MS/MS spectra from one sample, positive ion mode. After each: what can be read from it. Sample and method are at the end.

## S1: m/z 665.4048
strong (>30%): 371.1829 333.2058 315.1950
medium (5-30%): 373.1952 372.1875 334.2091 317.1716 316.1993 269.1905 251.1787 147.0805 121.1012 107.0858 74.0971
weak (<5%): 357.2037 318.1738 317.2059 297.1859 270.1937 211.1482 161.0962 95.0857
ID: The ion is C40H57O8+. Observed at 362 s.
Peak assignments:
  95.0857: C7H11+
  107.0858: C8H11+
  147.0805: C10H11O+
  161.0962: C11H13O+
  269.1905: C19H25O+
  315.1950: C20H27O3+
  333.2058: C20H29O4+

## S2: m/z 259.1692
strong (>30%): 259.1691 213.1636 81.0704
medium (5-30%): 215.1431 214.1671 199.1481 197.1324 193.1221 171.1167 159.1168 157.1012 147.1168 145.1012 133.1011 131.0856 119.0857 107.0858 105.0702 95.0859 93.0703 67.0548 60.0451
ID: The ion is C17H23O2+. Observed at 363 s.
Peak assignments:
  67.0548: C5H7+
  81.0704: C6H9+
  93.0703: C7H9+
  95.0859: C7H11+
  105.0702: C8H9+
  107.0858: C8H11+
  119.0857: C9H11+
  157.1012: C12H13+
  171.1167: C13H15+ (C4H8O2 lost)
  193.1221: C12H17O2+ (C5H6 lost)
  197.1324: C15H17+ (C2H6O2 lost)
  199.1481: C15H19+ (C2H4O2 lost)
  213.1636: C16H21+ (CH2O2 lost)
  215.1431: C15H19O+ (C2H4O lost)
  259.1691: C17H23O2+ precursor

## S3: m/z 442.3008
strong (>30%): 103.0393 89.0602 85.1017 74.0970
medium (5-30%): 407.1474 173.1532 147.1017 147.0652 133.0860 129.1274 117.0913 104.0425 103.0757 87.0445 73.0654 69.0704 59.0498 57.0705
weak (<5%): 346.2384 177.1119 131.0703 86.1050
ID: The ion is C20H44NO9+. Observed at 364 s.
Peak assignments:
  57.0705: C4H9+
  59.0498: C3H7O+
  69.0704: C5H9+
  73.0654: C4H9O+
  85.1017: C6H13+
  87.0445: C4H7O2+
  89.0602: C4H9O2+
  103.0393: C4H7O3+
  103.0757: C5H11O2+
  117.0913: C6H13O2+
  129.1274: C8H17O+
  131.0703: C6H11O3+
  147.0652: C6H11O4+
  147.1017: C7H15O3+
  173.1532: C10H21O2+
  177.1119: C8H17O4+

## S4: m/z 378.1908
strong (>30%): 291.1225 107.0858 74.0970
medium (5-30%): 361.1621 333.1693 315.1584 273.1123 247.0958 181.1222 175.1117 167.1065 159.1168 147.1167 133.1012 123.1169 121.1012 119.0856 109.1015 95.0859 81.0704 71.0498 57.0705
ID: The ion is C20H28NO6+. Observed at 364 s.
Peak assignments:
  57.0705: C4H9+
  71.0498: C4H7O+
  81.0704: C6H9+
  95.0859: C7H11+
  107.0858: C8H11+
  109.1015: C8H13+
  119.0856: C9H11+
  167.1065: C10H15O2+
  175.1117: C12H15O+
  181.1222: C11H17O2+
  273.1123: C16H17O4+
  291.1225: C16H19O5+ (C4H9NO lost)
  333.1693: C19H25O5+ (CH3NO lost)

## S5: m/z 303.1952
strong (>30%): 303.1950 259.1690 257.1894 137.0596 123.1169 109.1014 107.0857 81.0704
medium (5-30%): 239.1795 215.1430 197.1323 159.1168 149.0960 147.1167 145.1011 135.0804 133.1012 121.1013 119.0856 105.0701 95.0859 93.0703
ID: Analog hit: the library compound | C=C1CCC2C(C)(C(=O)O)CCCC2(C)C1CCC(=CCO)CO | [M+H-H2O]+ | delta -16.0313 | -CH4. That gives C19H27O3+. The formula is firmer than the structure. Observed at 364 s.
Peak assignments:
  81.0704: C6H9+
  93.0703: C7H9+
  95.0859: C7H11+
  105.0701: C8H9+
  107.0857: C8H11+
  109.1014: C8H13+
  119.0856: C9H11+
  135.0804: C9H11O+
  197.1323: C15H17+
  239.1795: C18H23+ (CH2O2 + H2O lost)
  303.1950: C19H27O3+ precursor

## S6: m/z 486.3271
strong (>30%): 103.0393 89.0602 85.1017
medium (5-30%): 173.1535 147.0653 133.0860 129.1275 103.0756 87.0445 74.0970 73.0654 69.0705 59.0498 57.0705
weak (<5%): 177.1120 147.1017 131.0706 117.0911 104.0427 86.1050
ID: C22H48NO10+; most likely C22H44O10 as [M+NH4]+. No structure assigned. Likely class: Carboxylic acids and derivatives. Observed at 367 s.
Chance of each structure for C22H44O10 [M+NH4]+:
  CCCCCCOCCOCCOCCOCCOCCOCCOCCOCC(=O)O (0.45)
  something else (0.55)
Peak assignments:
  57.0705: C4H9+
  59.0498: C3H7O+
  69.0705: C5H9+
  73.0654: C4H9O+
  85.1017: C6H13+
  87.0445: C4H7O2+
  89.0602: C4H9O2+
  103.0393: C4H7O3+
  103.0756: C5H11O2+
  117.0911: C6H13O2+
  129.1275: C8H17O+
  131.0706: C6H11O3+
  147.0653: C6H11O4+
  173.1535: C10H21O2+
  177.1120: C8H17O4+

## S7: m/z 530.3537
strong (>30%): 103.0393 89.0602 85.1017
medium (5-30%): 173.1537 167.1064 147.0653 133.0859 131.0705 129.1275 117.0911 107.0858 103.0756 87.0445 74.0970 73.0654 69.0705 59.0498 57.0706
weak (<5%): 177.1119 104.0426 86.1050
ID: C24H52NO11+; most likely C24H48O11 as [M+NH4]+. No structure assigned. Observed at 370 s.
Chance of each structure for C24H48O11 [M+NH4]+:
  CCCCCCOCCOCCOCCOCCOCCOCCOCCOCCOCC(=O)O (0.43)
  something else (0.57)
Peak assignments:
  57.0706: C4H9+
  59.0498: C3H7O+
  69.0705: C5H9+
  73.0654: C4H9O+
  85.1017: C6H13+
  87.0445: C4H7O2+
  89.0602: C4H9O2+
  103.0393: C4H7O3+
  103.0756: C5H11O2+
  107.0858: C8H11+
  117.0911: C6H13O2+
  129.1275: C8H17O+
  131.0705: C6H11O3+
  147.0653: C6H11O4+
  167.1064: C10H15O2+
  173.1537: C10H21O2+
  177.1119: C8H17O4+

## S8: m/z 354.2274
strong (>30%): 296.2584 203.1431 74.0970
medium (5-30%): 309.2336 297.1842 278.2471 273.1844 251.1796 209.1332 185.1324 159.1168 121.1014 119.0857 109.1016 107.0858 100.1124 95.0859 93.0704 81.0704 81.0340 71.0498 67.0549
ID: The ion is C19H32NO5+. Observed at 370 s.
Peak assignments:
  67.0549: C5H7+
  71.0498: C4H7O+
  81.0340: C5H5O+
  81.0704: C6H9+
  93.0704: C7H9+
  95.0859: C7H11+
  107.0858: C8H11+
  109.1016: C8H13+
  119.0857: C9H11+
  185.1324: C14H17+
  203.1431: C14H19O+
  209.1332: C16H17+
  273.1844: C18H25O2+ (CH7NO3 lost)

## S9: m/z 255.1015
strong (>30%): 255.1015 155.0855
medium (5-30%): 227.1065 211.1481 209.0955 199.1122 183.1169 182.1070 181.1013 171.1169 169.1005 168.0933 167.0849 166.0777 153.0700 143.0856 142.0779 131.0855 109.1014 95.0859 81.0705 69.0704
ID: The ion is C16H15O3+. Observed at 371 s.
Peak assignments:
  69.0704: C5H9+
  81.0705: C6H9+
  142.0779: C11H10+•
  143.0856: C11H11+
  153.0700: C12H9+
  155.0855: C12H11+
  166.0777: C13H10+•
  167.0849: C13H11+ (C3H4O3 lost)
  168.0933: C13H12+•
  169.1005: C13H13+ (C3H2O3 lost)
  171.1169: C13H15+ (C3O3 lost)
  181.1013: C14H13+ (C2H2O3 lost)
  183.1169: C14H15+ (C2O3 lost)
  199.1122: C14H15O+ (C2O2 lost)
  209.0955: C15H13O+ (CH2O2 lost)
  227.1065: C15H15O2+ (CO lost)
  255.1015: C16H15O3+ precursor

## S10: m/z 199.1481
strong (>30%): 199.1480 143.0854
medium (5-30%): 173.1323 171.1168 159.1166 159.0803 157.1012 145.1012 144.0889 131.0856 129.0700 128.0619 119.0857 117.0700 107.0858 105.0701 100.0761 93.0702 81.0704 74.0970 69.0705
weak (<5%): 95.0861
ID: The ion is C15H19+. Observed at 372 s.
Peak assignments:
  69.0705: C5H9+
  81.0704: C6H9+
  93.0702: C7H9+
  95.0861: C7H11+
  105.0701: C8H9+ (C7H10 lost)
  107.0858: C8H11+ (C7H8 lost)
  117.0700: C9H9+ (C6H10 lost)
  119.0857: C9H11+ (C6H8 lost)
  129.0700: C10H9+ (C5H10 lost)
  143.0854: C11H11+ (C4H8 lost)
  157.1012: C12H13+ (C3H6 lost)
  171.1168: C13H15+ (C2H4 lost)
  199.1480: C15H19+ precursor

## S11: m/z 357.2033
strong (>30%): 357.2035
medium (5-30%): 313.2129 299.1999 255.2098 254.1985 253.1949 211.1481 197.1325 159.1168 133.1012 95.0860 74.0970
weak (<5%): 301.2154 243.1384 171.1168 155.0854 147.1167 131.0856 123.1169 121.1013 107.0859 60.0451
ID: C20H30NaO4+; most likely C20H30O4 as [M+Na]+. No structure assigned. Observed at 373 s.
Peak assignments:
  95.0860: C7H11+
  107.0859: C8H11+
  155.0854: C12H11+
  171.1168: C13H15+
  197.1325: C15H17+
  211.1481: C16H19+
  243.1384: C16H19O2+
  253.1949: C19H25+
  357.2035: C20H30NaO4+ precursor

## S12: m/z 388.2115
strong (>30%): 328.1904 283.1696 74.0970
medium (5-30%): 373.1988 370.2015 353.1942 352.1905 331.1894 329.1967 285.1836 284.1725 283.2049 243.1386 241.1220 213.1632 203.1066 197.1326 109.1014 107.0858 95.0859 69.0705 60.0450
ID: The ion is C22H30NO5+. Observed at 373 s.
Peak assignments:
  60.0450: C2H6NO+
  69.0705: C5H9+
  74.0970: C4H12N+
  95.0859: C7H11+
  107.0858: C8H11+
  109.1014: C8H13+
  197.1326: C15H17+
  203.1066: C13H15O2+
  213.1632: C16H21+
  241.1220: C16H17O2+
  243.1386: C16H19O2+
  283.1696: C19H23O2+
  328.1904: C20H26NO3+ (C2H4O2 lost)
  352.1905: C22H26NO3+ (2 H2O lost)
  370.2015: C22H28NO4+ (H2O lost)

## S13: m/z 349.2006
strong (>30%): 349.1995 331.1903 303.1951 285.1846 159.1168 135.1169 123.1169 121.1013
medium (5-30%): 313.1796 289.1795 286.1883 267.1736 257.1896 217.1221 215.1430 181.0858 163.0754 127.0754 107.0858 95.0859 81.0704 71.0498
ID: C20H29O5+; most likely C20H28O5 as [M+H]+. No structure assigned. Observed at 373 s.
Peak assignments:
  71.0498: C4H7O+
  81.0704: C6H9+
  95.0859: C7H11+
  107.0858: C8H11+
  127.0754: C7H11O2+
  163.0754: C10H11O2+
  181.0858: C10H13O3+
  215.1430: C15H19O+
  217.1221: C14H17O2+
  257.1896: C18H25O+ (C2H4O4 lost)
  285.1846: C19H25O2+ (CH2O2 + H2O lost)
  289.1795: C18H25O3+ (C2H4O2 lost)
  303.1951: C19H27O3+ (CH2O2 lost)
  313.1796: C20H25O3+ (2 H2O lost)
  331.1903: C20H27O4+ (H2O lost)
  349.1995: C20H29O5+ precursor

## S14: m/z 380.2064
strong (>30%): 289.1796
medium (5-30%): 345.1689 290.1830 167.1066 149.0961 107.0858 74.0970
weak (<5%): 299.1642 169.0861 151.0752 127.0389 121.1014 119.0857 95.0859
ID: C20H30NO6+; most likely C20H26O6 as [M+NH4]+. No structure assigned. Observed at 374 s.
Peak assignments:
  107.0858: C8H11+
  127.0389: C6H7O3+
  167.1066: C10H15O2+
  169.0861: C9H13O3+
  289.1796: C18H25O3+ (C2H5NO3 lost)
  299.1642: C19H23O3+ (CH7NO3 lost)

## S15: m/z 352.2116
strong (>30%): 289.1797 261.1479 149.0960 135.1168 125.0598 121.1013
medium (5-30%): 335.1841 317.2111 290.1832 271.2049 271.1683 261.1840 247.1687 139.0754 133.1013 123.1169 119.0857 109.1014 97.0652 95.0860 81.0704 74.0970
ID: The ion is C19H30NO5+. Observed at 374 s.
Peak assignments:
  81.0704: C6H9+
  95.0860: C7H11+
  97.0652: C6H9O+
  109.1014: C8H13+
  119.0857: C9H11+
  125.0598: C7H9O2+
  139.0754: C8H11O2+
  247.1687: C16H23O2+
  289.1797: C18H25O3+ (CH5NO2 lost)

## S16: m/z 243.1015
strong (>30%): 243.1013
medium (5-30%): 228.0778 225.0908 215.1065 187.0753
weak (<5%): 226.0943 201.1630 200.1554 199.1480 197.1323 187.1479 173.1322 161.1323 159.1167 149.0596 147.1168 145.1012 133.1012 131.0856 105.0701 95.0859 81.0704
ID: The ion is C15H15O3+. Observed at 375 s.
Peak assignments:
  81.0704: C6H9+
  95.0859: C7H11+
  105.0701: C8H9+
  149.0596: C9H9O2+ (C6H6O lost)
  187.0753: C12H11O2+ (C3H4O lost)
  215.1065: C14H15O2+ (CO lost)
  225.0908: C15H13O2+ (H2O lost)
  228.0778: C14H12O3+•
  243.1013: C15H15O3+ precursor

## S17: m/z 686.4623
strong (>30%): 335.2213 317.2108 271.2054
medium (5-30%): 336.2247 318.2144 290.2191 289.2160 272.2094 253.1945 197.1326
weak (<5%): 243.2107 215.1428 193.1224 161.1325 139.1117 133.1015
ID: The ion is C40H64NO8+. This ion alone may not settle the call. Observed at 375 s.
Peak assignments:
  161.1325: C12H17+
  197.1326: C15H17+
  215.1428: C15H19O+
  253.1945: C19H25+
  271.2054: C19H27O+
  289.2160: C19H29O2+
  317.2108: C20H29O3+
  335.2213: C20H31O4+

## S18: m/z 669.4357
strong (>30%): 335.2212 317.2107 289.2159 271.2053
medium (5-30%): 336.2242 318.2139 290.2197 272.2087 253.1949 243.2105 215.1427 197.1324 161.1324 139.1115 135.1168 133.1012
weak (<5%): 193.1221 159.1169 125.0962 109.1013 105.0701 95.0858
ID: The ion is C40H61O8+. Observed at 375 s.
Peak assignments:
  95.0858: C7H11+
  105.0701: C8H9+
  125.0962: C8H13O+
  139.1115: C9H15O+
  161.1324: C12H17+
  193.1221: C12H17O2+
  197.1324: C15H17+
  215.1427: C15H19O+
  243.2105: C18H27+
  253.1949: C19H25+
  271.2053: C19H27O+
  289.2159: C19H29O2+
  317.2107: C20H29O3+

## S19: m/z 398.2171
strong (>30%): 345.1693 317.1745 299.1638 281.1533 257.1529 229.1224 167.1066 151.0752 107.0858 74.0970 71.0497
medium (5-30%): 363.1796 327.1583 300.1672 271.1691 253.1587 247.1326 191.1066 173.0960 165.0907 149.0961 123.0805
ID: The ion is C20H32NO7+. Observed at 375 s.
Peak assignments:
  71.0497: C4H7O+
  107.0858: C8H11+
  123.0805: C8H11O+
  151.0752: C9H11O2+
  165.0907: C10H13O2+
  167.1066: C10H15O2+
  173.0960: C12H13O+
  191.1066: C12H15O2+
  247.1326: C15H19O3+
  253.1587: C18H21O+
  271.1691: C18H23O2+
  281.1533: C19H21O2+
  299.1638: C19H23O3+ (CH9NO4 lost)
  317.1745: C19H25O4+ (CH7NO3 lost)
  345.1693: C20H25O5+ (2 H2O + NH3 lost)

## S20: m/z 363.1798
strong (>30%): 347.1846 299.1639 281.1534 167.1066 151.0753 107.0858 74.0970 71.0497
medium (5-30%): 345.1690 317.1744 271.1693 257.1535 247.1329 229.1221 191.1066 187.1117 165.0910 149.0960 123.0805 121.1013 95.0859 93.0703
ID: The ion is C20H27O6+. Possibly an in-source product of S19. Observed at 376 s.
Peak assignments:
  71.0497: C4H7O+
  93.0703: C7H9+
  95.0859: C7H11+
  107.0858: C8H11+
  123.0805: C8H11O+
  151.0753: C9H11O2+
  165.0910: C10H13O2+
  167.1066: C10H15O2+
  187.1117: C13H15O+
  191.1066: C12H15O2+
  229.1221: C15H17O2+
  247.1329: C15H19O3+
  257.1535: C17H21O2+
  271.1693: C18H23O2+ (C2H4O4 lost)
  281.1534: C19H21O2+ (CH6O4 lost)
  299.1639: C19H23O3+ (CH2O2 + H2O lost)
  317.1744: C19H25O4+ (CH2O2 lost)

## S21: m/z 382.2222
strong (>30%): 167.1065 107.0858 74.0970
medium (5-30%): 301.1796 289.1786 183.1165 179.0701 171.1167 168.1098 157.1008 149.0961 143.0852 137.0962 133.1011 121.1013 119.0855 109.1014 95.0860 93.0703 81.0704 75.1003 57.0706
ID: The ion is C20H32NO6+. Observed at 380 s.
Peak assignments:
  57.0706: C4H9+
  81.0704: C6H9+
  93.0703: C7H9+
  95.0860: C7H11+
  107.0858: C8H11+
  109.1014: C8H13+
  119.0855: C9H11+
  137.0962: C9H13O+
  143.0852: C11H11+
  157.1008: C12H13+
  167.1065: C10H15O2+
  171.1167: C13H15+
  179.0701: C10H11O3+
  183.1165: C14H15+
  301.1796: C19H25O3+ (CH7NO3 lost)

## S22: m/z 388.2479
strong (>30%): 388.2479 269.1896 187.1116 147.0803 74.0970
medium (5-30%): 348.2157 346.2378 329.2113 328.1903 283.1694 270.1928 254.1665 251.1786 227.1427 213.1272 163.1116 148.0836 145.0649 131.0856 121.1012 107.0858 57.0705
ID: The ion is C23H34NO4+. Observed at 380 s.
Peak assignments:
  57.0705: C4H9+
  107.0858: C8H11+
  145.0649: C10H9O+
  147.0803: C10H11O+
  163.1116: C11H15O+
  187.1116: C13H15O+
  213.1272: C15H17O+
  227.1427: C16H19O+
  269.1896: C19H25O+
  283.1694: C19H23O2+
  328.1903: C20H26NO3+ (C3H8O lost)
  329.2113: C21H29O3+ (C2H5NO lost)
  346.2378: C21H32NO3+ (C2H2O lost)
  388.2479: C23H34NO4+ precursor

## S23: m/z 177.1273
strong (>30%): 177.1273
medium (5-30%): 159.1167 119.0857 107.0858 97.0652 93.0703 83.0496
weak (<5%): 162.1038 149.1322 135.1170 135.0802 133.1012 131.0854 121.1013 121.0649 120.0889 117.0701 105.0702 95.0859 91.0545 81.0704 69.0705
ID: The ion is C12H17O+. Observed at 380 s.
Peak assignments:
  69.0705: C5H9+
  81.0704: C6H9+ (C6H8O lost)
  83.0496: C5H7O+ (C7H10 lost)
  91.0545: C7H7+ (C5H10O lost)
  93.0703: C7H9+ (C5H8O lost)
  95.0859: C7H11+ (C5H6O lost)
  97.0652: C6H9O+ (C6H8 lost)
  105.0702: C8H9+ (C4H8O lost)
  107.0858: C8H11+ (C4H6O lost)
  117.0701: C9H9+ (C3H8O lost)
  119.0857: C9H11+ (C3H6O lost)
  121.0649: C8H9O+ (C4H8 lost)
  135.0802: C9H11O+ (C3H6 lost)
  149.1322: C11H17+ (CO lost)
  162.1038: C11H14O+•
  177.1273: C12H17O+ precursor

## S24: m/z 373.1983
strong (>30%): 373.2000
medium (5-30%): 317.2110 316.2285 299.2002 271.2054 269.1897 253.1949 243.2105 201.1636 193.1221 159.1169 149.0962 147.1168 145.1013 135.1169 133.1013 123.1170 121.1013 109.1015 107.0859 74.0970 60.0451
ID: C20H30NaO5+; most likely C20H30O5 as [M+Na]+. No structure assigned. Observed at 380 s.
Peak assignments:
  107.0859: C8H11+
  109.1015: C8H13+
  193.1221: C12H17O2+
  201.1636: C15H21+
  243.2105: C18H27+
  253.1949: C19H25+
  269.1897: C19H25O+
  271.2054: C19H27O+
  299.2002: C20H27O2+ (H3NaO3 lost)
  373.2000: C20H30NaO5+ precursor

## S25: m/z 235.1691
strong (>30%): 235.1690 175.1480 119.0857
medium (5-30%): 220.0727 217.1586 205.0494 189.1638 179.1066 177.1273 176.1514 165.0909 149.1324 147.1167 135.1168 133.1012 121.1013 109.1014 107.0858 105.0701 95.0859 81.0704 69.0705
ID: The ion is C15H23O2+. Observed at 380 s.
Peak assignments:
  69.0705: C5H9+
  81.0704: C6H9+
  95.0859: C7H11+
  105.0701: C8H9+
  107.0858: C8H11+
  109.1014: C8H13+
  119.0857: C9H11+
  149.1324: C11H17+ (C4H6O2 lost)
  165.0909: C10H13O2+ (C5H10 lost)
  175.1480: C13H19+ (C2H4O2 lost)
  177.1273: C12H17O+ (C3H6O lost)
  179.1066: C11H15O2+ (C4H8 lost)
  189.1638: C14H21+ (CH2O2 lost)
  217.1586: C15H21O+ (H2O lost)
  235.1690: C15H23O2+ precursor

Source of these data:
Source given for the study: environmental samples
Acquired on: Q Exactive HF
Preparation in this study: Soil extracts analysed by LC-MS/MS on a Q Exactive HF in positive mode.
Setting: forest
Method: positive mode LC-MS/MS, Q Exactive HF
Material: forest soil
Data set: Tuebingen Forest Soil Meta-Metabolome
Tags: Soil, Meta-Metabolome
MassIVE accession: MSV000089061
